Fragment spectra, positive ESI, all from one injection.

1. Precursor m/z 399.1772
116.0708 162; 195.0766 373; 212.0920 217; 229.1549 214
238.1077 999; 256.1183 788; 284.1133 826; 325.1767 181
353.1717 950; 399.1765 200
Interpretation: C18H27N2O8+; most likely C18H26N2O8 as [M+H]+. No structure assigned. Class: Carboxylic acids and derivatives. Confidence 0.93. RT = 3.0 min.
Peak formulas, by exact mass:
  116.0708 C5H10NO2+
  195.0766 C9H11N2O3+
  212.0920 C10H14NO4+ (loss of C8H13NO4)
  229.1549 C11H21N2O3+ (loss of C7H6O5)
  238.1077 C12H16NO4+ (loss of C6H11NO4)
  256.1183 C12H18NO5+ (loss of C6H9NO3)
  284.1133 C13H18NO6+ (loss of C5H9NO2)
  325.1767 C16H25N2O5+ (loss of C2H2O3)
  353.1717 C17H25N2O6+ (loss of CH2O2)
  399.1765 C18H27N2O8+ precursor

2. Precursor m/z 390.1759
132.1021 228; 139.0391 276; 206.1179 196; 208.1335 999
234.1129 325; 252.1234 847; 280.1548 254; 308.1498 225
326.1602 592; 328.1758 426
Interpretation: Composition C17H28NO9+; not identified further. Class: Carboxylic acids and derivatives. Confidence 0.99. RT = 2.7 min.
Peak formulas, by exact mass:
  132.1021 C6H14NO2+
  139.0391 C7H7O3+
  206.1179 C12H16NO2+ (loss of C5H12O7)
  208.1335 C12H18NO2+ (loss of C5H10O7)
  252.1234 C13H18NO4+ (loss of C4H10O5)
  280.1548 C15H22NO4+ (loss of C2H6O5)
  308.1498 C16H22NO5+ (loss of CH6O4)
  326.1602 C16H24NO6+ (loss of CH2O2 + H2O)
  328.1758 C16H26NO6+ (loss of CH2O3)

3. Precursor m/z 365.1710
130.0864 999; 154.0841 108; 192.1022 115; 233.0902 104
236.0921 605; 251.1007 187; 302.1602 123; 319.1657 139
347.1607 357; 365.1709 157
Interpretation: C18H25N2O6+; most likely C18H24N2O6 as [M+H]+. No structure assigned. Confidence 0.75. RT = 2.8 min.
Peak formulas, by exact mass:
  130.0864 C6H12NO2+
  192.1022 C11H14NO2+ (loss of C7H11NO4)
  236.0921 C12H14NO4+ (loss of C6H11NO2)
  319.1657 C17H23N2O4+ (loss of CH2O2)
  347.1607 C18H23N2O5+ (loss of H2O)
  365.1709 C18H25N2O6+ precursor

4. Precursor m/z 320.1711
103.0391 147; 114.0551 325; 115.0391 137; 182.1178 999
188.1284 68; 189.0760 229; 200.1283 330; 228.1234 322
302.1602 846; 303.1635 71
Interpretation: C14H26NO7+; most likely C14H25NO7 as [M+H]+. No structure assigned. Class: Carboxylic acids and derivatives. Confidence 1.00. RT = 2.9 min.
Peak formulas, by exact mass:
  103.0391 C4H7O3+
  114.0551 C5H8NO2+
  115.0391 C5H7O3+
  182.1178 C10H16NO2+ (loss of C4H10O5)
  188.1284 C9H18NO3+ (loss of C5H8O4)
  189.0760 C8H13O5+ (loss of C6H13NO2)
  200.1283 C10H18NO3+ (loss of C4H8O4)
  228.1234 C11H18NO4+ (loss of C3H8O3)
  302.1602 C14H24NO6+ (loss of H2O)

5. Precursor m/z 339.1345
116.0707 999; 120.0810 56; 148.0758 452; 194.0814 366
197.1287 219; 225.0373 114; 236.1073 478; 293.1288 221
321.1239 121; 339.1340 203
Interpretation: C19H19N2O4+; most likely C19H18N2O4 as [M+H]+. No structure assigned. Confidence 0.79. RT = 2.7 min.
Peak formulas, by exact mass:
  116.0707 C5H10NO2+
  148.0758 C9H10NO+ (loss of C10H9NO3)
  194.0814 C10H12NO3+ (loss of C9H7NO)
  236.1073 C16H14NO+ (loss of C3H5NO3)
  293.1288 C18H17N2O2+ (loss of CH2O2)
  321.1239 C19H17N2O3+ (loss of H2O)
  339.1340 C19H19N2O4+ precursor
Ranked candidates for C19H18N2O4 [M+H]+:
  O=C(CNC(Cc1ccc(O)cc1)C(=O)O)c1c[nH]c2ccccc12 (in silico) (11%)
  other (89%)

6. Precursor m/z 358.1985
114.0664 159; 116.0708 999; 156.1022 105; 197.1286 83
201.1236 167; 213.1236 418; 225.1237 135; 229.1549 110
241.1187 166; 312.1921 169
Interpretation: C16H28N3O6+; most likely C16H27N3O6 as [M+H]+. No structure assigned. Class: Carboxylic acids and derivatives. Confidence 0.98. RT = 2.5 min.
Peak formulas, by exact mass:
  114.0664 C4H8N3O+
  116.0708 C5H10NO2+
  156.1022 C8H14NO2+
  197.1286 C10H17N2O2+ (loss of C6H11NO4)
  201.1236 C9H17N2O3+ (loss of C7H11NO3)
  213.1236 C10H17N2O3+ (loss of C6H11NO3)
  225.1237 C11H17N2O3+ (loss of C5H11NO3)
  229.1549 C11H21N2O3+ (loss of C5H7NO3)
  241.1187 C11H17N2O4+ (loss of C5H11NO2)
  312.1921 C15H26N3O4+ (loss of CH2O2)

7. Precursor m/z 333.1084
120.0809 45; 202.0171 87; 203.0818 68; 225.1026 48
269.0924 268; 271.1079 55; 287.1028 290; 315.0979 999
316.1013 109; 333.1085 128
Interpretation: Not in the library, but it fragments like Malonyltryptophan (O=C(O)CC(=O)NC(Cc1c[nH]c2ccccc12)C(=O)O) offset by +42.0106 = +C2H2O. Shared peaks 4, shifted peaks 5. Formula C16H16N2O6, [M+H]+. The formula is firmer than the structure. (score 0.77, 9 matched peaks). RT = 2.8 min.
Peak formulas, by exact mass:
  269.0924 C15H13N2O3+ (loss of CH2O2 + H2O)
  271.1079 C15H15N2O3+ (loss of CH2O3)
  287.1028 C15H15N2O4+ (loss of CH2O2)
  315.0979 C16H15N2O5+ (loss of H2O)
  333.1085 C16H17N2O6+ precursor

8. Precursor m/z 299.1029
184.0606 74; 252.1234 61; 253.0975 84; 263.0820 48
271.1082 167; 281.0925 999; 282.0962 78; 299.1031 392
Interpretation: C16H15N2O4+; most likely C16H14N2O4 as [M+H]+. No structure assigned. Confidence 0.93. RT = 2.9 min.
Peak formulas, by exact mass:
  184.0606 C8H10NO4+ (loss of C8H5N)
  253.0975 C15H13N2O2+ (loss of CH2O2)
  263.0820 C16H11N2O2+ (loss of 2 H2O)
  271.1082 C15H15N2O3+ (loss of CO)
  281.0925 C16H13N2O3+ (loss of H2O)
  299.1031 C16H15N2O4+ precursor
Ranked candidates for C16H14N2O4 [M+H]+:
  O=C(O)CCCc1nc(C(=O)O)cc2c1[nH]c1ccccc12 (in silico) (17%)
  other (83%)

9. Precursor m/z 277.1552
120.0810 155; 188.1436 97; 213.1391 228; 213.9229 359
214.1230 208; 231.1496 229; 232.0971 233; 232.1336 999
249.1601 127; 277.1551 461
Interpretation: Composition C15H21N2O3+; not identified further. Confidence 0.99. RT = 2.8 min.
Peak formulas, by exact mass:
  188.1436 C13H18N+ (loss of C2H3NO3)
  213.1391 C14H17N2+ (loss of CH2O2 + H2O)
  214.1230 C14H16NO+ (loss of CH5NO2)
  231.1496 C14H19N2O+ (loss of CH2O2)
  232.0971 C13H14NO3+ (loss of C2H7N)
  232.1336 C14H18NO2+ (loss of CH3NO)
  249.1601 C14H21N2O2+ (loss of CO)
  277.1551 C15H21N2O3+ precursor

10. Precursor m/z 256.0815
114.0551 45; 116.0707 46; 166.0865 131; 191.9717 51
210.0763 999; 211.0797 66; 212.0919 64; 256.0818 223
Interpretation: Composition C11H14NO6+; not identified further. Class: Carboxylic acids and derivatives. Confidence 1.00. RT = 2.9 min.
Peak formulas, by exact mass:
  114.0551 C5H8NO2+ (loss of C6H6O4)
  116.0707 C5H10NO2+ (loss of C6H4O4)
  166.0865 C9H12NO2+ (loss of C2H2O4)
  210.0763 C10H12NO4+ (loss of CH2O2)
  212.0919 C10H14NO4+ (loss of CO2)
  256.0818 C11H14NO6+ precursor

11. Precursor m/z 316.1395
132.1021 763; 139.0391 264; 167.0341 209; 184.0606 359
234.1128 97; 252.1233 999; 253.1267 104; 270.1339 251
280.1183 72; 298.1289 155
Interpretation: C14H22NO7+; most likely C14H21NO7 as [M+H]+. No structure assigned. Confidence 0.90. RT = 3.0 min.
Peak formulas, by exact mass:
  132.1021 C6H14NO2+ (loss of C8H8O5)
  139.0391 C7H7O3+ (loss of C7H15NO4)
  167.0341 C8H7O4+ (loss of C6H15NO3)
  184.0606 C8H10NO4+ (loss of C6H12O3)
  234.1128 C13H16NO3+ (loss of CH6O4)
  252.1233 C13H18NO4+ (loss of CH2O2 + H2O)
  270.1339 C13H20NO5+ (loss of CH2O2)
  280.1183 C14H18NO5+ (loss of 2 H2O)
  298.1289 C14H20NO6+ (loss of H2O)

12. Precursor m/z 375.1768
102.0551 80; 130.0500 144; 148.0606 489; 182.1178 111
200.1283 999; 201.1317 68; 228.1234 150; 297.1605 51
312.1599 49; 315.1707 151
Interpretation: C16H27N2O8+; most likely C16H26N2O8 as [M+H]+. No structure assigned. Confidence 0.95. RT = 2.6 min.
Peak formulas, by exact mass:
  102.0551 C4H8NO2+
  130.0500 C5H8NO3+
  148.0606 C5H10NO4+
  182.1178 C10H16NO2+ (loss of C6H11NO6)
  200.1283 C10H18NO3+ (loss of C6H9NO5)
  228.1234 C11H18NO4+ (loss of C5H9NO4)

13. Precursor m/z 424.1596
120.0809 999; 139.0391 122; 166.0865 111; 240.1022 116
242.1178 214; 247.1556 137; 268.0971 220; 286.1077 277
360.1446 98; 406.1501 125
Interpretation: C20H26NO9+; most likely C20H25NO9 as [M+H]+. No structure assigned. Class: Carboxylic acids and derivatives. Confidence 0.90. RT = 3.0 min.
Peak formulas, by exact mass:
  139.0391 C7H7O3+
  166.0865 C9H12NO2+
  240.1022 C15H14NO2+ (loss of C5H12O7)
  242.1178 C15H16NO2+ (loss of C5H10O7)
  286.1077 C16H16NO4+ (loss of C4H10O5)
  360.1446 C19H22NO6+ (loss of CH2O2 + H2O)
  406.1501 C20H24NO8+ (loss of H2O)

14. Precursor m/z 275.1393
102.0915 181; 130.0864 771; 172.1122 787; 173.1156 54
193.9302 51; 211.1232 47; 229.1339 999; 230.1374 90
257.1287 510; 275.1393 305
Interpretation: Composition C15H19N2O3+; not identified further. Confidence 1.00. RT = 2.6 min.
Peak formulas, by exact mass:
  102.0915 C5H12NO+ (loss of C10H7NO2)
  130.0864 C6H12NO2+ (loss of C9H7NO)
  172.1122 C12H14N+ (loss of C3H5NO3)
  211.1232 C14H15N2+ (loss of CH2O2 + H2O)
  229.1339 C14H17N2O+ (loss of CH2O2)
  257.1287 C15H17N2O2+ (loss of H2O)
  275.1393 C15H19N2O3+ precursor

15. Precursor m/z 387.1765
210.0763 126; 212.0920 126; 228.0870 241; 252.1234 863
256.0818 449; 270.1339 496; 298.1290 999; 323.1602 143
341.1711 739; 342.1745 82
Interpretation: C17H27N2O8+; most likely C17H26N2O8 as [M+H]+. No structure assigned. Class: Carboxylic acids and derivatives. Confidence 0.96. RT = 2.9 min.
Peak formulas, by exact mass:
  210.0763 C10H12NO4+ (loss of C7H15NO4)
  212.0920 C10H14NO4+ (loss of C7H13NO4)
  228.0870 C10H14NO5+ (loss of C7H13NO3)
  252.1234 C13H18NO4+ (loss of C4H9NO4)
  256.0818 C11H14NO6+ (loss of C6H13NO2)
  270.1339 C13H20NO5+ (loss of C4H7NO3)
  298.1290 C14H20NO6+ (loss of C3H7NO2)
  323.1602 C16H23N2O5+ (loss of CH2O2 + H2O)
  341.1711 C16H25N2O6+ (loss of CH2O2)

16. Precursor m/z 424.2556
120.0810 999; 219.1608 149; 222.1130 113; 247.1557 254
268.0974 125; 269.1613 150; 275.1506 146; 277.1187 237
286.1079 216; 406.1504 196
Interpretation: C20H34N5O5+; most likely C20H33N5O5 as [M+H]+. No structure assigned. Confidence 0.95. RT = 3.0 min.
Peak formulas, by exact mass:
  219.1608 C12H19N4+
  222.1130 C12H16NO3+
  247.1557 C13H19N4O+ (loss of C7H15NO4)
  269.1613 C12H21N4O3+ (loss of C8H13NO2)
  275.1506 C14H19N4O2+ (loss of C6H15NO3)
  277.1187 C14H17N2O4+ (loss of C6H17N3O)

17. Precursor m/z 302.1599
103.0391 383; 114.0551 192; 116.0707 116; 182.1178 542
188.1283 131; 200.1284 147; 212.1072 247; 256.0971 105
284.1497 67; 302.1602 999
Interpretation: Composition C14H24NO6+; not identified further. Confidence 0.99. RT = 2.9 min.
Peak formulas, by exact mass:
  103.0391 C4H7O3+ (loss of C10H17NO3)
  114.0551 C5H8NO2+ (loss of C9H16O4)
  116.0707 C5H10NO2+ (loss of C9H14O4)
  182.1178 C10H16NO2+ (loss of C4H8O4)
  188.1283 C9H18NO3+ (loss of C5H6O3)
  200.1284 C10H18NO3+ (loss of C4H6O3)
  212.1072 C14H14NO+ (loss of H10O5)
  284.1497 C14H22NO5+ (loss of H2O)
  302.1602 C14H24NO6+ precursor

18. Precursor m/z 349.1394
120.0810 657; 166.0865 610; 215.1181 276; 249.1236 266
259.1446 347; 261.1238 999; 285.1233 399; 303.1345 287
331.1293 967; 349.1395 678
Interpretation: C17H21N2O6+; most likely C17H20N2O6 as [M+H]+. No structure assigned. Confidence 0.86. RT = 2.7 min.
Peak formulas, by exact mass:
  166.0865 C9H12NO2+ (loss of C8H9NO4)
  215.1181 C13H15N2O+ (loss of C4H6O5)
  249.1236 C13H17N2O3+ (loss of C4H4O3)
  259.1446 C15H19N2O2+ (loss of C2H2O4)
  261.1238 C14H17N2O3+ (loss of C3H4O3)
  285.1233 C16H17N2O3+ (loss of CH2O2 + H2O)
  303.1345 C16H19N2O4+ (loss of CH2O2)
  331.1293 C17H19N2O5+ (loss of H2O)
  349.1395 C17H21N2O6+ precursor

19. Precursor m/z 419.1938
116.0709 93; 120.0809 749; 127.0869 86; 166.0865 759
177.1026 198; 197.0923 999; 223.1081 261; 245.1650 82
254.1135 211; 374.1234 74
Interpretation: C20H27N4O6+; most likely C20H26N4O6 as [M+H]+. No structure assigned. Confidence 0.93. RT = 3.0 min.
Peak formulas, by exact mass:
  116.0709 C5H10NO2+
  127.0869 C6H11N2O+
  166.0865 C9H12NO2+
  177.1026 C10H13N2O+
  197.0923 C9H13N2O3+
  223.1081 C11H15N2O3+ (loss of C9H12N2O3)
  245.1650 C15H21N2O+ (loss of C5H6N2O5)
  254.1135 C11H16N3O4+ (loss of C9H11NO2)

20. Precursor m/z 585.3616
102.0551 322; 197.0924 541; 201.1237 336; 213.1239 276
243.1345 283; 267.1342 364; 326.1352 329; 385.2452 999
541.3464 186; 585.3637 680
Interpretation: C27H49N6O8+; most likely C27H48N6O8 as [M+H]+. No structure assigned. Confidence 0.97. RT = 2.8 min.
Peak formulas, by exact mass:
  102.0551 C4H8NO2+
  197.0924 C9H13N2O3+
  201.1237 C9H17N2O3+
  213.1239 C10H17N2O3+
  267.1342 C13H19N2O4+
  326.1352 C14H20N3O6+
  385.2452 C18H33N4O5+
  541.3464 C26H47N5O7+•
  585.3637 C27H49N6O8+ precursor

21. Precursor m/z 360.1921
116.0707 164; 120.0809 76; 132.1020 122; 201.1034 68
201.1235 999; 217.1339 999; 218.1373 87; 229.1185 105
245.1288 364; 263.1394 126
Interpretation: C19H26N3O4+; most likely C19H25N3O4 as [M+H]+. No structure assigned. Confidence 0.96. RT = 2.7 min.
Peak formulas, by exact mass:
  116.0707 C5H10NO2+
  132.1020 C6H14NO2+
  201.1034 C12H13N2O+ (loss of C7H13NO3)
  201.1235 C9H17N2O3+ (loss of C10H9NO)
  217.1339 C13H17N2O+ (loss of C6H9NO3)
  229.1185 C10H17N2O4+ (loss of C9H9N)
  245.1288 C14H17N2O2+ (loss of C5H9NO2)
  263.1394 C14H19N2O3+ (loss of C5H7NO)
Ranked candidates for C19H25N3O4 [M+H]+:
  Pro-Phe-Pro, O=C(NC(Cc1ccccc1)C(=O)N1CCCC1C(=O)O)C1CCCN1 (46%)
  Phe-Pro-Pro, NC(Cc1ccccc1)C(=O)N1CCCC1C(=O)N1CCCC1C(=O)O (19%)
  other (35%)

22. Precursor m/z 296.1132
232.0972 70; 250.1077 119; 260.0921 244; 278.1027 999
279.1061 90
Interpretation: C14H18NO6+; most likely C14H17NO6 as [M+H]+. No structure assigned. Confidence 0.93. RT = 3.0 min.
Peak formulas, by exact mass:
  232.0972 C13H14NO3+ (loss of CH2O2 + H2O)
  250.1077 C13H16NO4+ (loss of CH2O2)
  260.0921 C14H14NO4+ (loss of 2 H2O)
  278.1027 C14H16NO5+ (loss of H2O)

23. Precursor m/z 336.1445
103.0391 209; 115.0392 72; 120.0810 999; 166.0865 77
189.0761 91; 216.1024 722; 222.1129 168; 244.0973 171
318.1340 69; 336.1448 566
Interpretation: Composition C17H22NO6+; not identified further. Confidence 0.97. RT = 2.9 min.
Peak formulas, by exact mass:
  103.0391 C4H7O3+
  115.0392 C5H7O3+
  166.0865 C9H12NO2+ (loss of C8H10O4)
  189.0761 C8H13O5+ (loss of C9H9NO)
  216.1024 C13H14NO2+ (loss of C4H8O4)
  222.1129 C12H16NO3+ (loss of C5H6O3)
  244.0973 C14H14NO3+ (loss of C3H8O3)
  318.1340 C17H20NO5+ (loss of H2O)
  336.1448 C17H22NO6+ precursor

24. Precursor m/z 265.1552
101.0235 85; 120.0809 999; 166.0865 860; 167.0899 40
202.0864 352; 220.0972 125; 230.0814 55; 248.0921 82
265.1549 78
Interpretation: Composition C14H21N2O3+; not identified further. May be an in-source fragment. Confidence 1.00. RT = 2.7 min.
Peak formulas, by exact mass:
  101.0235 C4H5O3+ (loss of C10H16N2)
  166.0865 C9H12NO2+ (loss of C5H9NO)
  202.0864 C12H12NO2+ (loss of C2H9NO)
  220.0972 C12H14NO3+ (loss of C2H7N)
  265.1549 C14H21N2O3+ precursor

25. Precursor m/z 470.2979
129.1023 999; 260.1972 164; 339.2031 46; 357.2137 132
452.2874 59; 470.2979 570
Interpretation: Composition C22H40N5O6+; not identified further. Confidence 0.91. RT = 2.6 min.
Peak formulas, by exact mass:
  129.1023 C6H13N2O+
  260.1972 C12H26N3O3+
  339.2031 C16H27N4O4+ (loss of C6H13NO2)
  357.2137 C16H29N4O5+ (loss of C6H11NO)
  452.2874 C22H38N5O5+ (loss of H2O)
  470.2979 C22H40N5O6+ precursor

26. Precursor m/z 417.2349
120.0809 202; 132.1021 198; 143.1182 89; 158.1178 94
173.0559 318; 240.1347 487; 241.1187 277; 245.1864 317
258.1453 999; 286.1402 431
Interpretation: C18H33N4O7+; most likely C18H32N4O7 as [M+H]+. No structure assigned. Class: Polypeptides. Confidence 0.99. RT = 2.7 min.
Peak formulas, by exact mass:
  132.1021 C6H14NO2+
  143.1182 C7H15N2O+
  158.1178 C8H16NO2+
  173.0559 C6H9N2O4+
  240.1347 C11H18N3O3+ (loss of C7H15NO4)
  241.1187 C11H17N2O4+ (loss of C7H16N2O3)
  245.1864 C12H25N2O3+ (loss of C6H8N2O4)
  258.1453 C11H20N3O4+ (loss of C7H13NO3)
  286.1402 C12H20N3O5+ (loss of C6H13NO2)

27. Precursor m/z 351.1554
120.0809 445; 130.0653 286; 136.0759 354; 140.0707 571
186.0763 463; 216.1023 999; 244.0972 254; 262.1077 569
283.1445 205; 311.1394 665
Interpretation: C17H23N2O6+; most likely C17H22N2O6 as [M+H]+. No structure assigned. Class: Carboxylic acids and derivatives. Confidence 0.96. RT = 3.0 min.
Peak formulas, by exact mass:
  130.0653 C9H8N+
  136.0759 C8H10NO+
  140.0707 C7H10NO2+
  186.0763 C8H12NO4+ (loss of C9H11NO2)
  216.1023 C13H14NO2+ (loss of C4H9NO4)
  244.0972 C14H14NO3+ (loss of C3H9NO3)
  262.1077 C14H16NO4+ (loss of C3H7NO2)

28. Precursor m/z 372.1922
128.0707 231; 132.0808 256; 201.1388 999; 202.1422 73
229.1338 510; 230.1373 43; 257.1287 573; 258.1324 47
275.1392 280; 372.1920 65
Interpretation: C20H26N3O4+; most likely C20H25N3O4 as [M+H]+. No structure assigned. Class: Carboxylic acids and derivatives. Confidence 0.98. RT = 2.8 min.
Peak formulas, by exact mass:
  128.0707 C6H10NO2+
  132.0808 C9H10N+
  201.1388 C13H17N2+ (loss of C7H9NO4)
  229.1338 C14H17N2O+ (loss of C6H9NO3)
  257.1287 C15H17N2O2+ (loss of C5H9NO2)
  275.1392 C15H19N2O3+ (loss of C5H7NO)
  372.1920 C20H26N3O4+ precursor

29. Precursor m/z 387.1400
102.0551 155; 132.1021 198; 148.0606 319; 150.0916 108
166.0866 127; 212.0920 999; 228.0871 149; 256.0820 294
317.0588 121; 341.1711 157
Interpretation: C16H23N2O9+; most likely C16H22N2O9 as [M+H]+. No structure assigned. Confidence 0.96. RT = 2.8 min.
Peak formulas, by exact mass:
  102.0551 C4H8NO2+
  132.1021 C6H14NO2+
  148.0606 C5H10NO4+
  150.0916 C9H12NO+
  166.0866 C9H12NO2+
  212.0920 C10H14NO4+ (loss of C6H9NO5)
  228.0871 C10H14NO5+ (loss of C6H9NO4)
  256.0820 C11H14NO6+ (loss of C5H9NO3)

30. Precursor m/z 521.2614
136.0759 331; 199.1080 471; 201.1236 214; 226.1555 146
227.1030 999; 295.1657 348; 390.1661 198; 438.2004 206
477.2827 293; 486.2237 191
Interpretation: C25H37N4O8+; most likely C25H36N4O8 as [M+H]+. No structure assigned. Confidence 0.92. RT = 2.6 min.
Peak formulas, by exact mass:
  136.0759 C8H10NO+
  199.1080 C9H15N2O3+
  201.1236 C9H17N2O3+
  226.1555 C11H20N3O2+
  227.1030 C10H15N2O4+
  295.1657 C15H23N2O4+
  390.1661 C19H24N3O6+ (loss of C6H13NO2)
  438.2004 C21H30N2O8+•
  486.2237 C25H32N3O7+ (loss of H2O + NH3)

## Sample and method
Organism or sample type: Streptomyces sp. OK210
Acquired on: Q Exactive
Preparation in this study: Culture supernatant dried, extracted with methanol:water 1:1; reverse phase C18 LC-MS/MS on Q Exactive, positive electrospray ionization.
This injection: strain: Streptomyces sp. OK210; material: culture supernatant; method: C18 reverse phase, positive mode, Q Exactive; extract: methanol-water (1:1); medium: R2A
Study: Populus trees 153 microbial isolates
